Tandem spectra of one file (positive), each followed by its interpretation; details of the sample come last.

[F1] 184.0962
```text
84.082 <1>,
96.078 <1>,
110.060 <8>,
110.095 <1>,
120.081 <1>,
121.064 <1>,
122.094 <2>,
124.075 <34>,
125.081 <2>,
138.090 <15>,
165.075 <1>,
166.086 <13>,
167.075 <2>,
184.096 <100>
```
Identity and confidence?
Likely formula C9H13NO3 ([M+H]+, ion C9H14NO3+). Elutes at 167 s.
Structure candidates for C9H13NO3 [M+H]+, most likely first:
CC1(C)OC(=O)C2C(=O)NCCC21, p=0.07
O=C(O)CC12CCCN1C(=O)CC2 (in silico), p=0.04
not listed, p=0.89
Peak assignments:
184.096 precursor
166.086 C9H12NO2+ loss of H2O
138.090 C8H12NO+ loss of CH2O2
124.075 C7H10NO+ loss of C2H4O2
120.081 C8H10N+ loss of CH2O2 + H2O
110.060 C6H8NO+ loss of C3H6O2

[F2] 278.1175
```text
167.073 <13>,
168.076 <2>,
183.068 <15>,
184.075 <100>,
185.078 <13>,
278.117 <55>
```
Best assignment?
Level 4: C18H15NO2 | [M+H]+. Elutes at 168 s.
Peak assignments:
278.117 precursor
184.075 C12H10NO+ loss of C6H6O
183.068 C12H9NO+•
167.073 C12H9N+•

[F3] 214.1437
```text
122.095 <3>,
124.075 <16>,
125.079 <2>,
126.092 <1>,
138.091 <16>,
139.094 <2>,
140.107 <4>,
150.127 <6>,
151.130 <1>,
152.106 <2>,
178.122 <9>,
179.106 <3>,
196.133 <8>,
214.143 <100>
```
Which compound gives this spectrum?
Likely formula C11H19NO3 ([M+H]+, ion C11H20NO3+). Elutes at 168 s.
Peak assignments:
214.143 precursor
196.133 C11H18NO2+ loss of H2O
179.106 C11H15O2+ loss of H2O + NH3
178.122 C11H16NO+ loss of 2 H2O
152.106 C9H14NO+ loss of C2H6O2
150.127 C10H16N+ loss of CH2O2 + H2O
140.107 C8H14NO+ loss of C3H6O2
138.091 C8H12NO+ loss of C3H8O2
126.092 C7H12NO+ loss of C4H8O2
124.075 C7H10NO+ loss of C4H10O2
122.095 C8H12N+ loss of C3H8O3

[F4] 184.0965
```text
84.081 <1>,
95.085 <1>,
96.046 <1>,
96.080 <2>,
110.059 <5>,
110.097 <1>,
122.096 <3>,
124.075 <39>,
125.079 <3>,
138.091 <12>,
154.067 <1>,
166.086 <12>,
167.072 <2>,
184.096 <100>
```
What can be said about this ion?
Likely formula C9H13NO3 ([M+H]+, ion C9H14NO3+). Elutes at 168 s.
Structure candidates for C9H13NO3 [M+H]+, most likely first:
CC1(C)OC(=O)C2C(=O)NCCC21, p=0.07
O=C(O)CC12CCCN1C(=O)CC2 (in silico), p=0.04
not listed, p=0.89
Peak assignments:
184.096 precursor
166.086 C9H12NO2+ loss of H2O
138.091 C8H12NO+ loss of CH2O2
124.075 C7H10NO+ loss of C2H4O2
122.096 C8H12N+ loss of CH2O3
110.059 C6H8NO+ loss of C3H6O2
96.080 C6H10N+ loss of C3H4O3

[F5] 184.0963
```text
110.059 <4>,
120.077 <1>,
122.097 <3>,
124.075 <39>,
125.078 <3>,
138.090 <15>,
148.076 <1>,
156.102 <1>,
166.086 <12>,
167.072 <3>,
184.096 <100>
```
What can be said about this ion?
Likely formula C9H13NO3 ([M+H]+, ion C9H14NO3+). Elutes at 169 s.
Structure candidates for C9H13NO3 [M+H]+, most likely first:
CC1(C)OC(=O)C2C(=O)NCCC21, p=0.07
O=C(O)CC12CCCN1C(=O)CC2 (in silico), p=0.04
not listed, p=0.89
Peak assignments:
184.096 precursor
166.086 C9H12NO2+ loss of H2O
138.090 C8H12NO+ loss of CH2O2
124.075 C7H10NO+ loss of C2H4O2
122.097 C8H12N+ loss of CH2O3
110.059 C6H8NO+ loss of C3H6O2

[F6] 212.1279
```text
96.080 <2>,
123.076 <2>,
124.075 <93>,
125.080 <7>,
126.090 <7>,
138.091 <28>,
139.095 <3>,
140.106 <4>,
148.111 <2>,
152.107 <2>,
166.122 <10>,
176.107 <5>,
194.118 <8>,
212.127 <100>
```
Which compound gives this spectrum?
Composition C11H18NO3+; not identified further. Elutes at 172 s.
Peak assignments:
212.127 precursor
176.107 C11H14NO+ loss of 2 H2O
166.122 C10H16NO+ loss of CH2O2
140.106 C8H14NO+ loss of C3H4O2
138.091 C8H12NO+ loss of C3H6O2
124.075 C7H10NO+ loss of C4H8O2

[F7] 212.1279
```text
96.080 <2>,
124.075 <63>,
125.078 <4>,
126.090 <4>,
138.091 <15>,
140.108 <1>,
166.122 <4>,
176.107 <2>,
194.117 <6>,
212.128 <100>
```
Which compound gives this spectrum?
Composition C11H18NO3+; not identified further. Elutes at 173 s.
Peak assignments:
212.128 precursor
194.117 C11H16NO2+ loss of H2O
166.122 C10H16NO+ loss of CH2O2
138.091 C8H12NO+ loss of C3H6O2
126.090 C7H12NO+ loss of C4H6O2
124.075 C7H10NO+ loss of C4H8O2

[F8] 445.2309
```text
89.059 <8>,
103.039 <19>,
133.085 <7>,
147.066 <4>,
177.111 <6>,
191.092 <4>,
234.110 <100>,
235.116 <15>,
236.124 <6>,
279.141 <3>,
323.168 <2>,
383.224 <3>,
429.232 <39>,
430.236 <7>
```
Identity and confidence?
Composition C22H34N2NaO6+; not identified further. Elutes at 173 s.
Peak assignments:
234.110 C11H17NNaO3+
103.039 C4H7O3+

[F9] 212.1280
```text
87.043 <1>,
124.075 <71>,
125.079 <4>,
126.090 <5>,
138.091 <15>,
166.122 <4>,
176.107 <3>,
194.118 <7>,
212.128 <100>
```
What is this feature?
Composition C11H18NO3+; not identified further. Elutes at 174 s.
Peak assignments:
212.128 precursor
194.118 C11H16NO2+ loss of H2O
176.107 C11H14NO+ loss of 2 H2O
166.122 C10H16NO+ loss of CH2O2
138.091 C8H12NO+ loss of C3H6O2
124.075 C7H10NO+ loss of C4H8O2

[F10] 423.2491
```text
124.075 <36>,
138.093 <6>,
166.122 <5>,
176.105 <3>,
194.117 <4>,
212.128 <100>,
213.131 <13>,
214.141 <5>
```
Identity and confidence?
Composition C22H35N2O6+; not identified further. This ion alone may not settle the call. Elutes at 175 s.
Peak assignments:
212.128 C11H18NO3+
166.122 C10H16NO+
124.075 C7H10NO+

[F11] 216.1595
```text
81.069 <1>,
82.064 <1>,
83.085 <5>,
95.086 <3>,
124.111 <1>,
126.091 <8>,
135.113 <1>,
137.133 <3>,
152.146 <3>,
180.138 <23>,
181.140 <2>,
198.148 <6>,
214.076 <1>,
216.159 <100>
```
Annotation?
Composition C11H22NO3+; not identified further. Elutes at 177 s.
Peak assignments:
216.159 precursor
198.148 C11H20NO2+ loss of H2O
180.138 C11H18NO+ loss of 2 H2O
137.133 C10H17+ loss of CH5NO3
126.091 C7H12NO+ loss of C4H10O2
95.086 C7H11+ loss of C4H11NO3
83.085 C6H11+ loss of C5H11NO3
82.064 C5H8N+ loss of C6H14O3

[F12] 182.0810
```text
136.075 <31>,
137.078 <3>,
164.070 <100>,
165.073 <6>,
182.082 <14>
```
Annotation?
Composition C9H12NO3+; not identified further. Elutes at 183 s.
Peak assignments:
182.082 precursor
164.070 C9H10NO2+ loss of H2O
136.075 C8H10NO+ loss of CH2O2

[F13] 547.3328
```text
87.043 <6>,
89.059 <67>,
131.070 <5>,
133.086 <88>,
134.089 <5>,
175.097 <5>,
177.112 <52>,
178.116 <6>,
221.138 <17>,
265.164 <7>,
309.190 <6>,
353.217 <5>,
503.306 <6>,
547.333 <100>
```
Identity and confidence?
Composition C24H51O13+; not identified further. Elutes at 186 s.
Peak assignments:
547.333 precursor
503.306 C22H47O12+ loss of C2H4O
353.217 C16H33O8+ loss of C8H18O5
309.190 C14H29O7+
265.164 C12H25O6+
221.138 C10H21O5+
177.112 C8H17O4+
175.097 C8H15O4+
133.086 C6H13O3+
131.070 C6H11O3+
89.059 C4H9O2+
87.043 C4H7O2+

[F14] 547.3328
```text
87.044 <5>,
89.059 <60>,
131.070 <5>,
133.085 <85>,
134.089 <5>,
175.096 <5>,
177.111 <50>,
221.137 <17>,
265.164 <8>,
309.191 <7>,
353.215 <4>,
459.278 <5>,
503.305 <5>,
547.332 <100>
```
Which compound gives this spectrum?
Composition C24H51O13+; not identified further. Class: Organooxygen compounds. Elutes at 186 s.
Peak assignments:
547.332 precursor
503.305 C22H47O12+ loss of C2H4O
459.278 C20H43O11+ loss of C4H8O2
353.215 C16H33O8+ loss of C8H18O5
309.191 C14H29O7+
265.164 C12H25O6+
221.137 C10H21O5+
177.111 C8H17O4+
175.096 C8H15O4+
133.085 C6H13O3+
131.070 C6H11O3+
89.059 C4H9O2+
87.044 C4H7O2+

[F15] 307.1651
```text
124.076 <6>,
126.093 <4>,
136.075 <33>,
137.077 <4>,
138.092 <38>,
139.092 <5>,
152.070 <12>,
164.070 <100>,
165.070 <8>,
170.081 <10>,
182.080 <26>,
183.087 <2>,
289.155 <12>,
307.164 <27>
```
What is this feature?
Composition C16H23N2O4+; not identified further. Elutes at 188 s.
Peak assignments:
307.164 precursor
289.155 C16H21N2O3+ loss of H2O
182.080 C9H12NO3+ loss of C7H11NO
170.081 C8H12NO3+ loss of C8H11NO
165.070 C13H9+ loss of C3H14N2O4
164.070 C9H10NO2+ loss of C7H13NO2
152.070 C8H10NO2+ loss of C8H13NO2
138.092 C8H12NO+ loss of C8H11NO3
136.075 C8H10NO+ loss of C8H13NO3
124.076 C7H10NO+ loss of C9H13NO3

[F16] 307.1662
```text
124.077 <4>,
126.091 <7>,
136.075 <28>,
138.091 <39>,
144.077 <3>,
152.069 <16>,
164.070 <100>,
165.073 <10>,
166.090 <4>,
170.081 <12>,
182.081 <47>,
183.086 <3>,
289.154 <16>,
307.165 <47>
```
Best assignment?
Composition C16H23N2O4+; not identified further. Elutes at 190 s.
Peak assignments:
307.165 precursor
289.154 C16H21N2O3+ loss of H2O
182.081 C9H12NO3+ loss of C7H11NO
170.081 C8H12NO3+ loss of C8H11NO
164.070 C9H10NO2+ loss of C7H13NO2
152.069 C8H10NO2+ loss of C8H13NO2
138.091 C8H12NO+ loss of C8H11NO3
136.075 C8H10NO+ loss of C8H13NO3
126.091 C7H12NO+ loss of C9H11NO3

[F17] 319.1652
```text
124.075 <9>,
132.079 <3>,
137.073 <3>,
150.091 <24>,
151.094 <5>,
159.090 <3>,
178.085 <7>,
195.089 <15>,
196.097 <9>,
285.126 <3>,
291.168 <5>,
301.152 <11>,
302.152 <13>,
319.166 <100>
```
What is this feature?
Composition C17H23N2O4+; not identified further. Elutes at 192 s.
Peak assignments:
319.166 precursor
301.152 C17H21N2O3+ loss of H2O
291.168 C16H23N2O3+ loss of CO
196.097 C10H14NO3+ loss of C7H9NO
195.089 C10H13NO3+•
178.085 C10H12NO2+ loss of C7H11NO2
150.091 C9H12NO+ loss of C8H11NO3
124.075 C7H10NO+ loss of C10H13NO3

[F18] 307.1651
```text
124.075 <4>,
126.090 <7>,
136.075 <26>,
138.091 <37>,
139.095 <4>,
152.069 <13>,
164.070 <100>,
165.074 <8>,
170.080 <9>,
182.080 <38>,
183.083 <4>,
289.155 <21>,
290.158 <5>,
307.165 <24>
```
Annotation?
Composition C16H23N2O4+; not identified further. Elutes at 194 s.
Peak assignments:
307.165 precursor
289.155 C16H21N2O3+ loss of H2O
182.080 C9H12NO3+ loss of C7H11NO
170.080 C8H12NO3+ loss of C8H11NO
164.070 C9H10NO2+ loss of C7H13NO2
152.069 C8H10NO2+ loss of C8H13NO2
138.091 C8H12NO+ loss of C8H11NO3
136.075 C8H10NO+ loss of C8H13NO3
126.090 C7H12NO+ loss of C9H11NO3

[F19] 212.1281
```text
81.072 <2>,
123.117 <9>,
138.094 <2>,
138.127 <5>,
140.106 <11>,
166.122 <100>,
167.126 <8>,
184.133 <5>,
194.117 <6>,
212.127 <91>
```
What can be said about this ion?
Composition C11H18NO3+; not identified further. Elutes at 202 s.
Peak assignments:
212.127 precursor
194.117 C11H16NO2+ loss of H2O
184.133 C10H18NO2+ loss of CO
166.122 C10H16NO+ loss of CH2O2
140.106 C8H14NO+ loss of C3H4O2
138.127 C9H16N+ loss of C2H2O3
123.117 C9H15+ loss of C2H3NO3

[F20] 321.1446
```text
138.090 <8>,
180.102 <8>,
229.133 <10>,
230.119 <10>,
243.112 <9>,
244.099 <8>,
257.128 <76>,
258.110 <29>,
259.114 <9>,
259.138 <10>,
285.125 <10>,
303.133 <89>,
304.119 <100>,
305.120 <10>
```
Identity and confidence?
Composition C16H21N2O5+; not identified further. Elutes at 206 s.
Peak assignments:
304.119 C16H18NO5+ loss of NH3
303.133 C16H19N2O4+ loss of H2O
257.128 C15H17N2O2+ loss of CH2O2 + H2O
243.112 C14H15N2O2+ loss of C2H6O3
229.133 C14H17N2O+ loss of C2H4O4
180.102 C10H14NO2+ loss of C6H7NO3
138.090 C8H12NO+ loss of C8H9NO4

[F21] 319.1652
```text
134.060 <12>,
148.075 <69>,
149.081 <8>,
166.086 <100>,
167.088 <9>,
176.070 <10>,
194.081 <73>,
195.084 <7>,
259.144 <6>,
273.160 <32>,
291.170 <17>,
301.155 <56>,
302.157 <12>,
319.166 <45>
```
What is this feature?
Composition C17H23N2O4+; not identified further. Elutes at 213 s.
Peak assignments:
319.166 precursor
301.155 C17H21N2O3+ loss of H2O
291.170 C16H23N2O3+ loss of CO
273.160 C16H21N2O2+ loss of CH2O2
259.144 C15H19N2O2+ loss of C2H4O2
194.081 C10H12NO3+ loss of C7H11NO
176.070 C10H10NO2+ loss of C7H13NO2
166.086 C9H12NO2+ loss of C8H11NO2
148.075 C9H10NO+ loss of C8H13NO3
134.060 C8H8NO+ loss of C9H15NO3

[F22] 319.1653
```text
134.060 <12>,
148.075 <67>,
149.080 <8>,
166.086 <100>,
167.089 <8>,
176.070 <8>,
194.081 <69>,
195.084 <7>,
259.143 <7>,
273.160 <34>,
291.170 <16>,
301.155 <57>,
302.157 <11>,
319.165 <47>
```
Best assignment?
Composition C17H23N2O4+; not identified further. Elutes at 214 s.
Peak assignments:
319.165 precursor
301.155 C17H21N2O3+ loss of H2O
291.170 C16H23N2O3+ loss of CO
273.160 C16H21N2O2+ loss of CH2O2
259.143 C15H19N2O2+ loss of C2H4O2
194.081 C10H12NO3+ loss of C7H11NO
176.070 C10H10NO2+ loss of C7H13NO2
166.086 C9H12NO2+ loss of C8H11NO2
148.075 C9H10NO+ loss of C8H13NO3
134.060 C8H8NO+ loss of C9H15NO3

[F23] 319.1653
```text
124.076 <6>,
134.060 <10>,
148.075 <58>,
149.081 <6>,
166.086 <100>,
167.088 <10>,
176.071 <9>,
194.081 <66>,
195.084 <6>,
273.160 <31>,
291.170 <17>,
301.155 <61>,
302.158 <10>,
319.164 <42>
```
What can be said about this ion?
Composition C17H23N2O4+; not identified further. Elutes at 215 s.
Peak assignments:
319.164 precursor
301.155 C17H21N2O3+ loss of H2O
291.170 C16H23N2O3+ loss of CO
273.160 C16H21N2O2+ loss of CH2O2
194.081 C10H12NO3+ loss of C7H11NO
176.071 C10H10NO2+ loss of C7H13NO2
166.086 C9H12NO2+ loss of C8H11NO2
148.075 C9H10NO+ loss of C8H13NO3
134.060 C8H8NO+ loss of C9H15NO3
124.076 C7H10NO+ loss of C10H13NO3

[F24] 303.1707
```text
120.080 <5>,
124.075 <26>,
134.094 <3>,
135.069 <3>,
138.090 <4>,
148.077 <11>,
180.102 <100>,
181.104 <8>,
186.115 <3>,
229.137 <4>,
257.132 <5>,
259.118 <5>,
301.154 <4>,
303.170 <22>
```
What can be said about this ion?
Composition C17H23N2O3+; not identified further. Possibly formed in the source. Elutes at 215 s.
Peak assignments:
303.170 precursor
180.102 C10H14NO2+ loss of C7H9NO
124.075 C7H10NO+ loss of C10H13NO2
120.080 C8H10N+ loss of C9H13NO3

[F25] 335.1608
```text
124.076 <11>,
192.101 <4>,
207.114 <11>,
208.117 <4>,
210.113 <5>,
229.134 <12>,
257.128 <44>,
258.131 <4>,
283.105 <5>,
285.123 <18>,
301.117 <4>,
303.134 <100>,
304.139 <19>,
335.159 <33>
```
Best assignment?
Likely formula C17H22N2O5 ([M+H]+, ion C17H23N2O5+). Elutes at 217 s.
Peak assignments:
335.159 precursor
303.134 C16H19N2O4+ loss of CH4O
301.117 C16H17N2O4+ loss of CH6O
285.123 C16H17N2O3+ loss of CH6O2
257.128 C15H17N2O2+ loss of C2H6O3
210.113 C11H16NO3+ loss of C6H7NO2
192.101 C11H14NO2+ loss of C6H9NO3
124.076 C7H10NO+

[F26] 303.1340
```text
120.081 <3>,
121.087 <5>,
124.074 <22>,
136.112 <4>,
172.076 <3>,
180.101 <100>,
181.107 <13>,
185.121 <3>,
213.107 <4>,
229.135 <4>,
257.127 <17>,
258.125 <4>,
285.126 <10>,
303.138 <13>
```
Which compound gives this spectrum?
Composition C16H19N2O4+; not identified further. Elutes at 217 s.
Peak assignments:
257.127 C15H17N2O2+ loss of CH2O2
180.101 C10H14NO2+ loss of C6H5NO2

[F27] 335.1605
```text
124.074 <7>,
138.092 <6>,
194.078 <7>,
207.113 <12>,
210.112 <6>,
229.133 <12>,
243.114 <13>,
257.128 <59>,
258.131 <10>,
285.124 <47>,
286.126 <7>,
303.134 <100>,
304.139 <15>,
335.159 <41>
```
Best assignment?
Likely formula C17H22N2O5 ([M+H]+, ion C17H23N2O5+). Elutes at 218 s.
Peak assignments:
335.159 precursor
303.134 C16H19N2O4+ loss of CH4O
285.124 C16H17N2O3+ loss of CH6O2
257.128 C15H17N2O2+ loss of C2H6O3
229.133 C14H17N2O+ loss of C3H6O4
210.112 C11H16NO3+ loss of C6H7NO2
207.113 C11H15N2O2+ loss of C6H8O3
138.092 C8H12NO+ loss of C9H11NO4

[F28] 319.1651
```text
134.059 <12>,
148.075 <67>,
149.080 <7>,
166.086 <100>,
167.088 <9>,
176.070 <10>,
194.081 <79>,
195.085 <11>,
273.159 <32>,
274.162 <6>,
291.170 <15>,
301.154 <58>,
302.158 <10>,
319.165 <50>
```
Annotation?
Composition C17H23N2O4+; not identified further. Elutes at 219 s.
Peak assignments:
319.165 precursor
301.154 C17H21N2O3+ loss of H2O
291.170 C16H23N2O3+ loss of CO
273.159 C16H21N2O2+ loss of CH2O2
194.081 C10H12NO3+ loss of C7H11NO
176.070 C10H10NO2+ loss of C7H13NO2
166.086 C9H12NO2+ loss of C8H11NO2
148.075 C9H10NO+ loss of C8H13NO3
134.059 C8H8NO+ loss of C9H15NO3

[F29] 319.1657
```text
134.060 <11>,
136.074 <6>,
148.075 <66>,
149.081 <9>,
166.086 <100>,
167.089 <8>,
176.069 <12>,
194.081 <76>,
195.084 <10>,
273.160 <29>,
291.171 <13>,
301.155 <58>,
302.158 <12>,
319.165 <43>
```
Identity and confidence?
Likely formula C17H22N2O4 ([M+H]+, ion C17H23N2O4+). Elutes at 220 s.
Peak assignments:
319.165 precursor
301.155 C17H21N2O3+ loss of H2O
273.160 C16H21N2O2+ loss of CH2O2
194.081 C10H12NO3+ loss of C7H11NO
176.069 C10H10NO2+ loss of C7H13NO2
166.086 C9H12NO2+ loss of C8H11NO2
148.075 C9H10NO+ loss of C8H13NO3
134.060 C8H8NO+ loss of C9H15NO3

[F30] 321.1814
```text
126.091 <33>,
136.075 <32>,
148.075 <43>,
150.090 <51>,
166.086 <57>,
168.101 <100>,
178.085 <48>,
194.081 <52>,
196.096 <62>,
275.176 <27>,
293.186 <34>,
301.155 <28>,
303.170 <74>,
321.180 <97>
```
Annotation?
Likely formula C17H24N2O4 ([M+H]+, ion C17H25N2O4+). Elutes at 221 s.
Peak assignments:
321.180 precursor
303.170 C17H23N2O3+ loss of H2O
293.186 C16H25N2O3+ loss of CO
196.096 C10H14NO3+ loss of C7H11NO
194.081 C10H12NO3+ loss of C7H13NO
178.085 C10H12NO2+ loss of C7H13NO2
168.101 C9H14NO2+ loss of C8H11NO2
166.086 C9H12NO2+ loss of C8H13NO2
150.090 C9H12NO+ loss of C8H13NO3
148.075 C9H10NO+ loss of C8H15NO3
136.075 C8H10NO+ loss of C9H15NO3
126.091 C7H12NO+ loss of C10H13NO3

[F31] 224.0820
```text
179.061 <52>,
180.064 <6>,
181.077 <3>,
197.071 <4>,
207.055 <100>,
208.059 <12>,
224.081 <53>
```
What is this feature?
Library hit: phenazine-1-carboxamide; C13H9N3O; [M+H]+; NC(=O)c1cccc2nc3ccccc3nc12. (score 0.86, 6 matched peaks). Elutes at 227 s.
Peak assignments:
224.081 precursor
207.055 C13H7N2O+ loss of NH3
197.071 C12H9N2O+ loss of HCN
179.061 C12H7N2+ loss of CH3NO

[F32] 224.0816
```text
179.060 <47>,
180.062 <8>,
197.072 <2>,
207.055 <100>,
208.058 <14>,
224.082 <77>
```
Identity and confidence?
[M+H]+ of C13H9N3O. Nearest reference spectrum phenazine-1-carboxamide, c12nc3ccccc3nc1cccc2C(N)=O; the fit is partial, so an isomer is as likely. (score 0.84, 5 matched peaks). Elutes at 228 s.
Peak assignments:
224.082 precursor
207.055 C13H7N2O+ loss of NH3
179.060 C12H7N2+ loss of CH3NO

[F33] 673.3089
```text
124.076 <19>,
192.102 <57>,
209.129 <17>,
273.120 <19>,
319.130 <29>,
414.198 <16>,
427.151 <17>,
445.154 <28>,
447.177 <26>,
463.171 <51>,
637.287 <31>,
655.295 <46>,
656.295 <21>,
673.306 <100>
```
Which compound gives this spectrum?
Formula only (level 4): C36H43F3N2O7, [M+H]+. Elutes at 228 s.
Peak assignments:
673.306 precursor
655.295 C36H42F3N2O6+ loss of H2O
637.287 C36H40F3N2O5+ loss of 2 H2O
445.154 C23H23F2N2O5+

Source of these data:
Species: Homo sapiens
Mass spectrometer: maXis impact HD
Method: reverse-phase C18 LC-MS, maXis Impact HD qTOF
Extract: 90% ethanol-water
Material: stool (fecal swab)
Dataset: American Gut Phase 1 - Metabolomics
